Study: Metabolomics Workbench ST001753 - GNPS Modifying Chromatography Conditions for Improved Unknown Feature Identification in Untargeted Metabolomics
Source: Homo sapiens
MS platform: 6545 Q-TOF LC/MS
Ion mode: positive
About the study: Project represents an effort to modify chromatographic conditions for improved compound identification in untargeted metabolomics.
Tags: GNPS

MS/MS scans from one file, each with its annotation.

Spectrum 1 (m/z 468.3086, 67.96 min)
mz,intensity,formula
184.072,100,C5H15NO4P+
104.107,78,C5H14NO+
468.306,38,C22H47NO7P+ (precursor)
450.295,10,C22H45NO6P+ (loss of H2O)
86.096,9,C5H12N+
258.107,5,
85.028,3,
141.017,3,
185.076,2,
Annotation: [M+H]+ of LPC 14:0, C22H46NO7P (rule-based lipid annotation). Branching and the place of the chain on the backbone are not determined.

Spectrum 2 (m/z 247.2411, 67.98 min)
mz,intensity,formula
93.070,100,C7H9+
79.054,77,C6H7+
91.054,61,C7H7+
67.055,35,C5H7+
77.039,30,C6H5+
135.116,28,C10H15+
55.055,27,C4H7+
81.070,24,C6H9+
107.085,23,C8H11+
121.101,23,C9H13+
69.070,16,C5H9+
95.086,15,C7H11+
57.070,12,C4H9+
71.086,10,C5H11+
97.103,10,
109.101,10,C8H13+
51.023,6,C4H3+
86.105,6,
160.124,6,
151.112,5,
43.055,5,C3H7+
149.132,5,C11H17+ (loss of C7H14)
219.176,5,
83.085,5,C6H11+
41.039,5,C3H5+
168.870,4,
133.100,4,C10H13+
105.072,4,
147.118,4,
151.145,4,
172.860,4,
65.039,4,
139.078,3,
119.084,3,
169.100,3,
187.144,3,
Annotation: Composition C18H31+; not identified further. Confidence 0.99.
Candidates, with the chance of each: octadeca-3,6,9,12-tetraene, CCC=CCC=CCC=CCC=CCCCCC as [M+H]+ (0.19) | octadeca-7,9,12-trien-6-ol, CCCCCC=CCC=CC=CC(O)CCCCC as [M+H-H2O]+ (0.07) | not listed (0.74)

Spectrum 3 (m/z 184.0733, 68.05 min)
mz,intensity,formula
86.096,100,C5H12N+ (loss of H3PO4)
124.999,62,C2H6O4P+ (loss of C3H9N)
60.081,39,C3H10N+
98.985,29,H4O4P+ (loss of C5H11N)
184.073,22,C5H15NO4P+ (precursor)
71.072,13,
104.106,11,C5H14NO+ (loss of HPO3)
45.034,8,C2H5O+
142.936,6,
156.086,5,
97.942,4,
93.972,4,
80.971,3,
142.069,3,
79.054,3,
41.037,3,
83.085,2,
166.056,2,
163.997,2,
Annotation: Composition C5H15NO4P+; not identified further. Confidence 1.00.

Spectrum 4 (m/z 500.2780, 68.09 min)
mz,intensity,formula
359.256,100,C23H35O3+
245.082,34,C17H11NO+•
246.090,19,
44.050,17,C2H6N+
81.070,15,C6H9+
202.099,12,
119.084,11,
91.053,11,C7H7+
360.260,11,
201.163,9,C15H21+
267.207,8,C13H32O3P+
117.070,8,C9H9+
161.133,8,C12H17+
185.132,8,C14H17+
105.071,8,
131.084,6,C10H11+
95.084,6,
220.887,6,
67.055,6,C5H7+
133.101,6,C10H13+
187.146,5,
79.052,5,
163.109,5,
218.035,5,
250.938,5,
100.111,5,C6H14N+
55.056,5,
85.065,4,C5H9O+
457.212,4,
105.111,4,
57.033,4,C3H5O+
107.086,4,C8H11+
86.095,4,
135.111,4,
62.058,4,
465.329,4,
Annotation: Level 3: LPE 20:5 | C25H42NO7P | [M+H]+.

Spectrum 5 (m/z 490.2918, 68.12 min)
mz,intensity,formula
104.106,100,C5H14NO+
431.215,61,C19H37NaO7P+ (loss of C3H9N)
490.292,35,C22H46NNaO7P+ (precursor)
184.072,26,
86.096,10,C5H12N+
109.100,9,C8H13+
146.982,8,C2H5NaO4P+
307.225,6,
432.217,4,
455.309,4,
285.242,4,C17H33O3+
385.231,4,
46.064,3,
157.084,3,
156.110,3,
258.106,3,
147.116,3,
81.069,3,C6H9+
271.203,3,
79.055,2,
472.299,2,
175.146,2,
461.193,2,
155.107,2,
340.227,2,
59.050,2,
231.206,2,
444.314,2,
365.274,2,
Annotation: C22H46NO7P, [M+Na]+: LPC 14:0 or an isomer (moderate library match).

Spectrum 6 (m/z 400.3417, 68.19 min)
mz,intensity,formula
85.028,100,C4H5O2+
400.341,58,C23H46NO4+ (precursor)
60.081,18,C3H10N+
341.265,7,
71.085,4,
95.085,4,
57.070,4,
239.236,3,
144.100,3,
257.244,3,
44.051,3,
81.070,2,
383.293,2,
46.067,2,
277.799,2,
Annotation: Composition C23H46NO4+; not identified further. Class: Fatty Acyls. Confidence 1.00.

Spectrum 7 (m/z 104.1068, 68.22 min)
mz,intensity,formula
60.081,100,C3H10N+ protonated trimethylamine
45.034,63,C2H5O+ (loss of C3H9N)
104.108,60,C5H14NO+ (precursor)
58.066,33,C3H8N+ dimethyliminium
59.074,23,
44.050,16,C2H6N+ (loss of C3H8O)
45.057,14,
77.038,10,
61.010,3,
74.042,3,
Annotation: [M]+, C5H14NO, C[N+](C)(C)CCO, Choline [level 2]

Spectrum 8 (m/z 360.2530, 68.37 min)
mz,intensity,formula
81.070,100,C6H9+
119.084,69,
79.054,67,C6H7+
95.086,63,C7H11+
93.070,56,C7H9+
67.054,50,C5H7+
71.049,50,C4H7O+
91.054,40,C7H7+
360.252,29,C22H34NO3+ (precursor)
107.086,28,C8H11+
121.100,27,C9H13+
157.099,27,
133.102,27,C10H13+
55.054,24,C4H7+
43.056,20,
69.069,20,C5H9+
131.086,19,C10H11+
117.069,18,C9H9+
147.117,18,C11H15+
169.102,17,C13H13+
107.048,16,
240.265,16,
183.117,16,C14H15+
167.082,15,
105.070,14,C8H9+
57.070,14,C4H9+
217.156,14,
200.155,13,C15H20+•
187.111,13,C13H15O+
55.018,13,C3H3O+
145.103,12,
118.996,12,
342.179,11,
137.133,10,C10H17+
57.032,10,C3H5O+
122.103,10,
Annotation: Composition C22H34NO3+; not identified further. Confidence 0.91.

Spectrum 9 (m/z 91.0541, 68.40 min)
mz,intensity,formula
65.039,100,C5H5+ (loss of C2H2)
91.054,74,C7H7+ (precursor)
63.023,15,C5H3+ (loss of C2H4)
41.039,14,C3H5+ (loss of C4H2)
62.964,12,
46.968,8,
51.023,5,C4H3+ (loss of C3H4)
62.981,4,
73.928,3,
Annotation: Composition C7H7+; not identified further. May be an in-source fragment. Confidence 0.99.

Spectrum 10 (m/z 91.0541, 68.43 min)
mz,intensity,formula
65.038,100,C5H5+ (loss of C2H2)
91.054,88,C7H7+ (precursor)
41.039,24,C3H5+ (loss of C4H2)
62.963,21,
51.023,11,C4H3+ (loss of C3H4)
Annotation: Composition C7H7+; not identified further. May be an in-source fragment. Confidence 0.99.

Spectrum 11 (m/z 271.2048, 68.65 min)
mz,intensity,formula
109.064,100,C7H9O+
97.065,87,C6H9O+
253.193,80,
147.116,68,C11H15+
133.099,54,
159.116,54,C12H15+
157.101,50,C12H13+
81.070,42,C6H9+
109.102,40,C8H13+
175.109,39,
271.204,36,C19H27O+ (precursor)
93.070,35,C7H9+
83.050,34,
145.099,34,
95.085,33,C7H11+
130.963,32,
211.146,30,
107.085,27,C8H11+
184.073,26,
67.055,23,C5H7+
197.128,22,
161.092,20,
131.085,18,C10H11+
143.084,18,C11H11+
201.018,17,
185.133,17,
151.111,16,C10H15O+
119.086,15,C9H11+
104.107,15,
183.113,14,
173.128,14,
125.000,13,
79.055,13,
199.142,13,
121.100,12,C9H13+
43.055,11,C3H7+
Annotation: Composition C19H27O+; not identified further. Confidence 1.00.

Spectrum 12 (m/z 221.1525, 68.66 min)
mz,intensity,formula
81.070,100,C6H9+
133.064,74,C9H9O+ (loss of C5H12O)
43.055,45,C3H7+
71.086,40,C5H11+
175.110,29,C12H15O+ (loss of C2H6O)
123.043,29,
119.048,27,C8H7O+
43.018,27,C2H3O+
107.049,23,C7H7O+
57.070,22,C4H9+
147.080,21,C10H11O+ (loss of C4H10O)
151.074,19,
57.033,17,C3H5O+
105.070,16,C8H9+
221.153,16,C14H21O2+ (precursor)
123.082,15,
91.053,15,
179.105,15,
99.081,13,C6H11O+
58.066,13,
79.053,12,
147.029,11,
135.080,10,C9H11O+ (loss of C5H10O)
55.056,9,
51.940,9,
95.087,8,
146.071,8,
115.056,8,
151.148,7,C11H19+ (loss of C3H2O2)
95.058,7,
161.127,7,
67.055,7,C5H7+
136.931,6,
41.038,5,C3H5+
69.069,5,C5H9+
137.058,5,
Annotation: C14H21O2+; most likely C14H20O2 as [M+H]+. No structure assigned. Confidence 0.97.
Candidates for C14H20O2 [M+H]+, with the chance of each: 1-(4-ethoxyphenyl)-4-methylpentan-1-one, CCOc1ccc(C(=O)CCC(C)C)cc1 (0.15) | not listed (0.85)

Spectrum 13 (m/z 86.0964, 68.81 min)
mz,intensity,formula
56.050,100,C3H6N+ (loss of C2H6)
71.073,74,
43.043,17,
42.034,13,C2H4N+ (loss of C3H8)
70.065,9,C4H8N+ (loss of CH4)
86.096,6,C5H12N+ (precursor)
58.063,6,
44.013,3,
Annotation: Composition C5H12N+; not identified further. Confidence 1.00.

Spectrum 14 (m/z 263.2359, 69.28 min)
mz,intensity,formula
81.069,100,C6H9+
95.085,61,C7H11+
67.054,44,C5H7+
93.069,42,C7H9+
109.100,42,C8H13+
57.070,41,C4H9+
119.086,32,C9H11+
55.017,24,C3H3O+
55.054,22,C4H7+
107.085,21,C8H11+
95.048,21,
83.049,20,C5H7O+
161.128,20,
133.099,19,
121.100,18,C9H13+
105.070,16,C8H9+
57.033,16,C3H5O+
245.222,16,
149.093,15,
91.055,14,C7H7+
135.080,13,C9H11O+
157.101,13,
175.149,12,C13H19+ (loss of C5H12O)
157.872,11,
71.085,11,C5H11+
43.054,11,C3H7+
79.055,10,C6H7+
137.130,10,
147.116,10,C11H15+
69.070,10,C5H9+
97.063,9,
111.082,9,
83.084,8,
123.116,8,C9H15+
137.095,8,C9H13O+
135.115,8,
Annotation: Composition C18H31O+; not identified further. Confidence 1.00.

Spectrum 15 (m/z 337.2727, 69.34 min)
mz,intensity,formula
67.054,100,C5H7+
69.069,97,C5H9+
81.069,94,C6H9+
95.085,82,C7H11+
337.271,66,C21H37O3+ (precursor)
83.084,64,C6H11+
55.054,53,C4H7+
107.084,31,
147.116,24,C11H15+
109.099,24,
79.053,22,
57.033,22,C3H5O+
97.100,21,
93.069,19,C7H9+
57.069,16,C4H9+
91.054,15,
121.100,14,C9H13+
85.101,13,C6H13+
135.115,13,
123.117,13,C9H15+
301.217,11,
217.156,10,
41.039,10,
71.085,9,C5H11+
85.064,9,C5H9O+
189.163,8,C14H21+
97.064,8,C6H9O+
163.151,8,
161.129,8,
109.063,8,
55.017,8,
105.069,7,
151.096,7,
123.079,7,C8H11O+
137.131,6,
119.085,6,C9H11+
Annotation: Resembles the [M+H-H2O]+ spectrum of MG 16:1 (m/z 311.2581); the precursor differs by +C2H2. That gives C21H37O3+. Suggests C2H2 more (two carbons and a double bond). The scaffold is a hypothesis.

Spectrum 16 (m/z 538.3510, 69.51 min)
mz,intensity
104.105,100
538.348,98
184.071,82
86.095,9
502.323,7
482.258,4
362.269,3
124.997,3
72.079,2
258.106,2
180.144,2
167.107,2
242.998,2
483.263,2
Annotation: No confident match or formula.

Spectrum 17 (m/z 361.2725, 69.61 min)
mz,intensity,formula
81.069,100,C6H9+
79.054,95,C6H7+
95.084,84,C7H11+
67.054,75,C5H7+
93.069,73,C7H9+
91.053,57,
107.085,54,C8H11+
119.084,53,
133.100,45,
55.053,44,C4H7+
105.069,38,C8H9+
57.069,36,C4H9+
121.100,35,C9H13+
57.033,34,C3H5O+
131.083,34,
69.069,26,C5H9+
109.099,23,
129.053,22,
83.085,22,C6H11+
145.100,21,
129.067,20,
171.111,19,
157.100,19,C12H13+
117.068,19,
361.270,18,C23H37O3+ (precursor)
163.147,17,C12H19+
43.054,16,C3H7+
203.178,16,C15H23+
97.064,16,C6H9O+
147.116,16,C11H15+
97.100,16,
123.115,15,
55.017,15,C3H3O+
161.130,12,
135.078,11,
75.043,10,
Annotation: Composition C23H37O3+; not identified further. Confidence 1.00.

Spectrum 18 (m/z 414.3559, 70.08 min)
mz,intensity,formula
85.028,100,C4H5O2+
414.356,59,C24H48NO4+ (precursor)
60.081,16,C3H10N+
355.283,14,C21H39O4+ (loss of C3H9N)
144.101,3,
57.070,2,
356.286,2,
Annotation: Fragments are those of a acylcarnitine. Mass fits CAR 17:0, C24H47NO4, as [M+H]+.
